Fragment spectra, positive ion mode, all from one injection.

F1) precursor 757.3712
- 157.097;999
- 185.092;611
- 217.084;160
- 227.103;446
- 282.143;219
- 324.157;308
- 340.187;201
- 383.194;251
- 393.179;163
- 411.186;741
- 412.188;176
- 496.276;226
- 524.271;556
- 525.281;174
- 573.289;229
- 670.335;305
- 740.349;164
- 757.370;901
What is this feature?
C32H53N8O13+; most likely C32H52N8O13 as [M+H]+. No structure assigned. tR 1.8 min.
Peak assignments: 157.097 C7H13N2O2+; 185.092 C8H13N2O3+; 217.084 C9H9N6O+; 740.349 C32H50N7O13+ (NH3 lost); 757.370 C32H53N8O13+ (precursor)

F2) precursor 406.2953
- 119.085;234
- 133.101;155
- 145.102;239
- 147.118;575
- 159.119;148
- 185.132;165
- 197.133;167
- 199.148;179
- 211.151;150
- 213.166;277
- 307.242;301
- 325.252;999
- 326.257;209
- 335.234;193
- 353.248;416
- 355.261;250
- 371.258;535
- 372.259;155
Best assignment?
C24H40NO4+; most likely C24H36O4 as [M+NH4]+. No structure assigned. Likely class: Steroids and steroid derivatives. tR 3.1 min.
Chance of each structure for C24H36O4 [M+NH4]+: 3,12-Diketocholanic acid, CC(CCC(=O)O)C1CCC2C3CCC4CC(=O)CCC4(C)C3CC(=O)C12C: 0.45; 3,7-Diketocholanic acid, CC(CCC(=O)O)C1CCC2C3C(=O)CC4CC(=O)CCC4(C)C3CCC12C: 0.07; not listed: 0.48
Peak assignments: 119.085 C9H11+; 133.101 C10H13+; 145.102 C11H13+; 147.118 C11H15+; 185.132 C14H17+; 197.133 C15H17+; 199.148 C15H19+; 213.166 C16H21+ (C8H19NO4 lost); 307.242 C23H31+ (CH9NO4 lost); 325.252 C23H33O+ (CH7NO3 lost); 353.248 C24H33O2+ (2 H2O + NH3 lost); 371.258 C24H35O3+ (H2O + NH3 lost)

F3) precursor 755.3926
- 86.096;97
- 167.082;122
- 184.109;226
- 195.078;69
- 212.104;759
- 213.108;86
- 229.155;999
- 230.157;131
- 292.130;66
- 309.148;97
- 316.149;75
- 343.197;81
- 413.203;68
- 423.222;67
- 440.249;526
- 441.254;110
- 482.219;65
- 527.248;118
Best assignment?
C33H55N8O12+; most likely C33H54N8O12 as [M+H]+. No structure assigned. tR 2.0 min.
Peak assignments: 86.096 C5H12N+; 167.082 C8H11N2O2+; 212.104 C9H14N3O3+; 229.155 C11H21N2O3+; 482.219 C16H32N7O10+

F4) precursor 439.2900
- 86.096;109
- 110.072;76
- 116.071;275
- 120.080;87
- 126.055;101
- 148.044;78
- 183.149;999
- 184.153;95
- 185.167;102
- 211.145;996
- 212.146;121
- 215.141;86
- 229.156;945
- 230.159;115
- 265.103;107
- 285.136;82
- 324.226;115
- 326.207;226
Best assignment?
C22H39N4O5+; most likely C22H38N4O5 as [M+H]+. No structure assigned. Likely class: Polypeptides. tR 2.0 min.
Chance of each structure for C22H38N4O5 [M+H]+: CC(C)CC(N)C(=O)N1CCCC1C(=O)NC(CC(C)C)C(=O)N1CCCC1C(=O)O (in silico): 0.07; CCC(C)C(N)C(=O)N1CCCC1C(=O)NC(CC(C)C)C(=O)N1CCCC1C(=O)O (in silico): 0.04; CCC(C)C(NC(=O)C1CCCN1C(=O)C(N)CC(C)C)C(=O)N1CCCC1C(=O)O (in silico): 0.03; not listed: 0.86
Peak assignments: 86.096 C5H12N+; 110.072 C5H8N3+; 116.071 C5H10NO2+; 120.080 C8H10N+; 126.055 C6H8NO2+; 183.149 C10H19N2O+; 211.145 C11H19N2O2+; 229.156 C11H21N2O3+; 324.226 C17H30N3O3+ (C5H9NO2 lost); 326.207 C16H28N3O4+ (C6H11NO lost)

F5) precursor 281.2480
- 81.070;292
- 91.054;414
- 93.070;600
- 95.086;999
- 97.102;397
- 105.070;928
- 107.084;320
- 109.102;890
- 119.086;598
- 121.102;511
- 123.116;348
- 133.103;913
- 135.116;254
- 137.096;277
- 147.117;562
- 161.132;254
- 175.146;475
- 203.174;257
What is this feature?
Ion formula C18H33O2+; adduct and structure open. Likely class: Fatty Acyls. tR 5.6 min.
Peak assignments: 81.070 C6H9+; 91.054 C7H7+ (C11H26O2 lost); 93.070 C7H9+ (C11H24O2 lost); 95.086 C7H11+ (C11H22O2 lost); 97.102 C7H13+ (C11H20O2 lost); 105.070 C8H9+ (C10H24O2 lost); 109.102 C8H13+ (C10H20O2 lost); 119.086 C9H11+ (C9H22O2 lost); 121.102 C9H13+ (C9H20O2 lost); 123.116 C9H15+ (C9H18O2 lost); 135.116 C10H15+ (C8H18O2 lost); 137.096 C9H13O+ (C9H20O lost); 147.117 C11H15+ (C7H18O2 lost)

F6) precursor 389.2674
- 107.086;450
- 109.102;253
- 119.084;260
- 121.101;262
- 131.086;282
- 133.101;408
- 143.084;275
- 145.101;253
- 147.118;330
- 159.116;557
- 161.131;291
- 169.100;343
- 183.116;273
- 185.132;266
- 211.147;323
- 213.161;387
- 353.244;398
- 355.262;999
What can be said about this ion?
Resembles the [M+H-2H2O]+ spectrum of 6a,12a-Dihydroxylithocholic acid (CC(CCC(=O)O)C1CCC2C3CC(O)C4CC(O)CCC4(C)C3CC(O)C12C, m/z 373.2737); the precursor differs by +O. 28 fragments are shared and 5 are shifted. Ion formula C24H37O4+. The scaffold is a hypothesis. tR 2.4 min.
Peak assignments: 107.086 C8H11+; 109.102 C8H13+; 121.101 C9H13+; 131.086 C10H11+; 133.101 C10H13+; 145.101 C11H13+; 159.116 C12H15+; 183.116 C14H15+; 185.132 C14H17+; 211.147 C16H19+ (C8H18O4 lost)

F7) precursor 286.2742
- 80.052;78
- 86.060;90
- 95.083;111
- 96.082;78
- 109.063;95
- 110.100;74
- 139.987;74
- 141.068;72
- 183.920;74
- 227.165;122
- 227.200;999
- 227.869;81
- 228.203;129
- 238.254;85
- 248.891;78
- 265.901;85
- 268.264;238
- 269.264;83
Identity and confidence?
Ion formula C17H36NO2+; adduct and structure open. tR 3.0 min.
Peak assignments: 86.060 C4H8NO+; 96.082 C6H10N+ (C11H26O2 lost); 227.200 C14H27O2+ (C3H9N lost); 238.254 C16H32N+ (CH4O2 lost); 268.264 C17H34NO+ (H2O lost)

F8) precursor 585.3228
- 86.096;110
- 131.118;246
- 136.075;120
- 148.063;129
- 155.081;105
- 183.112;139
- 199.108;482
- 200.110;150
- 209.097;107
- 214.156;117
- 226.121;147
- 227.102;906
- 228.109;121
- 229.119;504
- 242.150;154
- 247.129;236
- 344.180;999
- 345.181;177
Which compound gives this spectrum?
C26H45N6O9+; most likely C26H44N6O9 as [M+H]+. No structure assigned. tR 1.8 min.
Peak assignments: 86.096 C5H12N+; 131.118 C6H15N2O+; 136.075 C8H10NO+; 148.063 C8H8N2O+•; 155.081 C7H11N2O2+; 183.112 C9H15N2O2+; 199.108 C9H15N2O3+; 209.097 C15H13O+; 214.156 C10H20N3O2+; 227.102 C10H15N2O4+; 242.150 C11H20N3O3+

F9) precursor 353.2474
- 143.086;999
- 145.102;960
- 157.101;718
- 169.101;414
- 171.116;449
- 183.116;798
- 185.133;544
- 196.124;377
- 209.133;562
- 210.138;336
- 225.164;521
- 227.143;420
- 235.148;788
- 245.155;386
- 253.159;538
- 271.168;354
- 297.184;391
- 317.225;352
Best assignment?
Ion formula C24H33O2+; adduct and structure open. Likely class: Steroids and steroid derivatives. Possibly formed in the source. tR 2.5 min.
Peak assignments: 143.086 C11H11+; 145.102 C11H13+; 157.101 C12H13+ (C12H20O2 lost); 169.101 C13H13+ (C11H20O2 lost); 171.116 C13H15+ (C11H18O2 lost); 183.116 C14H15+ (C10H18O2 lost); 185.133 C14H17+ (C10H16O2 lost); 196.124 C15H16+•; 209.133 C16H17+ (C8H16O2 lost); 225.164 C17H21+ (C7H12O2 lost); 227.143 C16H19O+ (C8H14O lost); 235.148 C18H19+ (C6H14O2 lost); 245.155 C16H21O2+ (C8H12 lost); 253.159 C18H21O+ (C6H12O lost); 271.168 C18H23O2+ (C6H10 lost); 297.184 C20H25O2+ (C4H8 lost); 317.225 C24H29+ (2 H2O lost)

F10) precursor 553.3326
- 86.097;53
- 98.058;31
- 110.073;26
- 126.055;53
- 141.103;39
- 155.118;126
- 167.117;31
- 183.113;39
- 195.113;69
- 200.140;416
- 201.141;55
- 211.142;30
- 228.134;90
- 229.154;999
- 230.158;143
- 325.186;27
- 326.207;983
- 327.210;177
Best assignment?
C26H45N6O7+; most likely C26H44N6O7 as [M+H]+. No structure assigned. Likely class: Polypeptides. tR 2.0 min.
Chance of each structure for C26H44N6O7 [M+H]+: CCC(C)C(NC(=O)C(N)CC(N)=O)C(=O)N1CCCC1C(=O)N1CCCC1C(=O)NC(CC(C)C)C(=O)O: 0.30; CCC(C)C(NC(=O)C1CCCN1C(=O)C1CCCN1C(=O)C(NC(=O)C(N)CC(N)=O)C(C)CC)C(=O)O (in silico): 0.08; not listed: 0.62
Peak assignments: 86.097 C5H12N+; 126.055 C6H8NO2+; 155.118 C8H15N2O+; 195.113 C10H15N2O2+; 200.140 C9H18N3O2+; 228.134 C10H18N3O3+; 229.154 C11H21N2O3+; 326.207 C16H28N3O4+

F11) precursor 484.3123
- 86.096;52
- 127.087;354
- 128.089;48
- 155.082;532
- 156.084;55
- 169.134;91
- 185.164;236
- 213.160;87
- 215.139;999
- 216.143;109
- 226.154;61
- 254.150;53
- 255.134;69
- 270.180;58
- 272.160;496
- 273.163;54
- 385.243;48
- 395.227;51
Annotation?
C23H42N5O6+; most likely C23H41N5O6 as [M+H]+. No structure assigned. tR 1.9 min.
Chance of each structure for C23H41N5O6 [M+H]+: CC(C)CC(NC(=O)C(N)C(C)C)C(=O)NCC(=O)N1CCCC1C(=O)NC(C(=O)O)C(C)C: 0.47; CCC(C)C(NC(=O)C(N)C(C)C)C(=O)NCC(=O)N1CCCC1C(=O)NC(C(=O)O)C(C)C (in silico): 0.04; CCC(C)C(N)C(=O)NC(C(=O)NCC(=O)N1CCCC1C(=O)NC(C(=O)O)C(C)C)C(C)C (in silico): 0.04; not listed: 0.45
Peak assignments: 86.096 C5H12N+; 127.087 C6H11N2O+; 155.082 C7H11N2O2+; 169.134 C9H17N2O+; 185.164 C10H21N2O+; 213.160 C11H21N2O2+; 215.139 C10H19N2O3+; 226.154 C11H20N3O2+; 254.150 C12H20N3O3+; 255.134 C12H19N2O4+; 270.180 C13H24N3O3+; 272.160 C12H22N3O4+; 385.243 C18H33N4O5+ (C5H9NO lost); 395.227 C19H31N4O5+ (C4H11NO lost)

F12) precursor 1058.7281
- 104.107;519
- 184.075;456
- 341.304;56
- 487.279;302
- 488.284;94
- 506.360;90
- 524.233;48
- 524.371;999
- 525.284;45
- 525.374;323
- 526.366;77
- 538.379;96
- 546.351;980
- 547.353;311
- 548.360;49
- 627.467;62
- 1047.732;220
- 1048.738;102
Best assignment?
No annotation. tR 4.4 min.

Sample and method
Sample origin: Mus musculus
MS platform: impact
Material: feces
Genotype: ApoE knockout
Project: ApoE-Knockout Mice Hypoxia Antibiotics
Keywords: Fecal, Mouse, Hypoxia
MassIVE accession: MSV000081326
